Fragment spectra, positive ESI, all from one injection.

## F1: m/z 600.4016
high (over 50%)	104.1074 [C5H14NO+]; 184.0732 [C5H15NO4P+]
mid (10 to 50%)	86.0970 [C5H12N+]; 124.9997 [C2H6O4P+]; 600.4008 [C32H59NO7P+ (precursor)]
low (up to 10%)	58.0658 [C3H8N+]; 60.0815 [C3H10N+]; 73.0290; 89.0601; 92.0209; 140.1436; 582.3873
Call: [M+H]+ of LPC 24:4, C32H58NO7P (rule-based lipid annotation). It comes off at 4.8 min.

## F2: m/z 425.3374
high (over 50%)	144.0654 [C6H10NO3+]; 389.3413
mid (10 to 50%)	67.0549 [C5H7+]; 69.0704 [C5H9+]; 81.0704 [C6H9+]; 83.0611 [C4H7N2+]; 83.0859 [C6H11+]; 84.0450 [C4H6NO+]; 85.0290 [C4H5O2+]; 95.0861 [C7H11+]; 109.1016 [C8H13+]; 143.0814 [C6H11N2O2+]; 390.3422; 425.3384 [C24H45N2O4+ (precursor)]
low (up to 10%)	57.0706 [C4H9+]; 59.0612; 71.0862 [C5H11+]; 79.0547; 93.0703 [C7H9+]; 97.1016 [C7H13+]; 105.0698 [C8H9+]; 107.0857; 116.0708 [C5H10NO2+]; 121.1012 [C9H13+]; 123.1167; 125.0960; 133.1008; 135.1166 [C10H15+]; 139.1116 [C9H15O+]; 147.1165; 161.0924 [C6H13N2O3+]; 161.1318; 265.2528; 371.3287; 407.3499; 409.9426
Call: Ion C24H45N2O4+, likely [M+H]+ of C24H44N2O4; structure open. Class: Carboxylic acids and derivatives. It comes off at 4.7 min.
Possible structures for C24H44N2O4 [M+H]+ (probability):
- CCCCCCCCCCCCCCCC=CC(=O)NC(CCC(N)=O)C(=O)OC (in silico), p=0.16
- something else, p=0.84

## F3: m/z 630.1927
high (over 50%)	630.1917 [C31H29FN7O5S+ (precursor)]
mid (10 to 50%)	498.1510; 557.1628 [C28H25N6O5S+ loss of C3H4FN]; 571.1792 [C29H27N6O5S+ loss of C2H2FN]
low (up to 10%)	70.0218; 73.0291 [C3H5O2+]; 89.0603; 100.1127 [C6H14N+]; 116.9684; 120.1243; 195.0364; 484.1277; 499.1527
Call: Formula only (level 4): ion C31H29FN7O5S+; adduct uncertain. It comes off at 4.7 min.

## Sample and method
Organism or sample type: Homo sapiens
Mass spectrometer: Q-Exactive MS
Study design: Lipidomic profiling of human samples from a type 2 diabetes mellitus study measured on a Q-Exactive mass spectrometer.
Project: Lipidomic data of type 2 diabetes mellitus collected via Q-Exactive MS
